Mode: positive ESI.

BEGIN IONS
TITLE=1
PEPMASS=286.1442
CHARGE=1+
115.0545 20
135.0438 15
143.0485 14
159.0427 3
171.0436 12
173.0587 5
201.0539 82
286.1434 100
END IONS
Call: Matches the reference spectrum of Piperine. Formula C17H19NO3, ion [M+H]+, structure O=C(C=CC=Cc1ccc2c(c1)OCO2)N1CCCCC1. Compound class: Alkaloids and derivatives. Retention 0.5 min.
Fragment ions: m/z 286.1434 C17H20NO3+ precursor; m/z 201.0539 C12H9O3+ (piece *C(=O)C=CC=Cc1ccc2c(c1)OCO2); m/z 171.0436 C11H7O2+; m/z 143.0485 C10H7O+; m/z 135.0438 C8H7O2+; m/z 115.0545 C9H7+

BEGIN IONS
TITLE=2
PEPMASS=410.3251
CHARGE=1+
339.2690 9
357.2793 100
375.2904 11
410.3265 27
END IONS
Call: ChenoDeoxyCholic acid, CC(CCC(=O)O)C1CCC2C3C(O)CC4CC(O)CCC4(C)C3CCC12C or a close isomer (C24H40O4, [M+NH4]+). Class: Steroids and steroid derivatives. (p = 0.96). Retention 0.6 min.
Ranked candidates for C24H40O4 [M+NH4]+: Deoxycholic acid, CC(CCC(=O)O)C1CCC2C3CCC4CC(O)CCC4(C)C3CC(O)C12C (30%); ChenoDeoxyCholic acid, CC(CCC(=O)O)C1CCC2C3C(O)CC4CC(O)CCC4(C)C3CCC12C (11%); Hyodeoxycholic acid, CC(CCC(=O)O)C1CCC2C3CC(O)C4CC(O)CCC4(C)C3CCC12C (9%); 11beta,12beta-Dihydroxy-5beta-cholan-24-oic Acid, CC(CCC(=O)O)C1CCC2C3CCC4CCCCC4(C)C3C(O)C(O)C12C (5%); CC(CCC(=O)O)C1CCC2C3CCC4CC(O)CCC4(C)C3C(O)CC12C (5%); not listed (40%)
Fragment ions: m/z 410.3265 C24H44NO4+ precursor; m/z 375.2904 C24H39O3+; m/z 357.2793 C24H37O2+; m/z 339.2690 C24H35O+

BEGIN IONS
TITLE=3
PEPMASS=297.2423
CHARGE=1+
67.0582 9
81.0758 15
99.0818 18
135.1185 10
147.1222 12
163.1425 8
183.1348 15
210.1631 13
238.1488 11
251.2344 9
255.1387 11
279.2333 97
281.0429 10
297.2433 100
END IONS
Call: C18H33O3+; most likely C18H32O3 as [M+H]+. No structure assigned. (p = 0.90). Retention 0.9 min.
Fragment ions: m/z 297.2433 C18H33O3+ precursor; m/z 279.2333 C18H31O2+

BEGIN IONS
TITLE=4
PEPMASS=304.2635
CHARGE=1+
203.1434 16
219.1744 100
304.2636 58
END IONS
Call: Composition C20H34NO+; not identified further. (p = 0.99). Retention 0.9 min.
Fragment ions: m/z 304.2636 C20H34NO+ precursor; m/z 219.1744 C15H23O+; m/z 203.1434 C14H19O+

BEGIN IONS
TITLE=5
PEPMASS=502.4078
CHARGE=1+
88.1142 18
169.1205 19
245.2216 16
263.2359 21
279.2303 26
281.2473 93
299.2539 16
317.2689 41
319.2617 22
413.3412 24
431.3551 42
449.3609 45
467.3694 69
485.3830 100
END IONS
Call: C28H56NO6+; most likely C28H52O6 as [M+NH4]+. No structure assigned. (p = 0.95). Retention 0.9 min.
Fragment ions: m/z 485.3830 C28H53O6+; m/z 449.3609 C28H49O4+; m/z 431.3551 C28H47O3+; m/z 413.3412 C28H45O2+; m/z 317.2689 C18H37O4+; m/z 281.2473 C18H33O2+; m/z 263.2359 C18H31O+

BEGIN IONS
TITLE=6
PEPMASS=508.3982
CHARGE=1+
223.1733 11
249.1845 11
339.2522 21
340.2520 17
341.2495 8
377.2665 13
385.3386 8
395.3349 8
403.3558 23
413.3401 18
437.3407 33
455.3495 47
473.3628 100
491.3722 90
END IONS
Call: C30H54NO5+; most likely C30H50O5 as [M+NH4]+. No structure assigned. (p = 0.95). Retention 0.9 min.
Fragment ions: m/z 491.3722 C30H51O5+; m/z 473.3628 C30H49O4+; m/z 437.3407 C30H45O2+; m/z 413.3401 C28H45O2+; m/z 403.3558 C27H47O2+; m/z 339.2522 C20H35O4+; m/z 249.1845 C16H25O2+

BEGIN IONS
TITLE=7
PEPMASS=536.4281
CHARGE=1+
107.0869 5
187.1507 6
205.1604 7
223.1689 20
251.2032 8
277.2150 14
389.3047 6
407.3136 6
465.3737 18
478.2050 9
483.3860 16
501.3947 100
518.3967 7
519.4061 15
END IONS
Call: C32H58NO5+; most likely C32H54O5 as [M+NH4]+. No structure assigned. (p = 0.92). Retention 0.9 min.
Fragment ions: m/z 519.4061 C32H55O5+; m/z 501.3947 C32H53O4+; m/z 483.3860 C32H51O3+; m/z 465.3737 C32H49O2+; m/z 389.3047 C25H41O3+; m/z 277.2150 C18H29O2+; m/z 223.1689 C14H23O2+; m/z 205.1604 C14H21O+

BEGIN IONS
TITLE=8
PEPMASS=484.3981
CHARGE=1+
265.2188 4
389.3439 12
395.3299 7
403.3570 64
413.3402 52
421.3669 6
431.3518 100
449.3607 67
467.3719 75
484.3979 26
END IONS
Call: Ion formula probably C28H54NO5+. (p = 0.69). Retention 0.9 min.
Fragment ions: m/z 484.3979 C28H54NO5+ precursor; m/z 467.3719 C28H51O5+; m/z 449.3607 C28H49O4+; m/z 431.3518 C28H47O3+; m/z 421.3669 C27H49O3+; m/z 413.3402 C28H45O2+; m/z 403.3570 C27H47O2+; m/z 395.3299 C28H43O+; m/z 389.3439 C26H45O2+

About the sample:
Run type: pooled QC
Dataset: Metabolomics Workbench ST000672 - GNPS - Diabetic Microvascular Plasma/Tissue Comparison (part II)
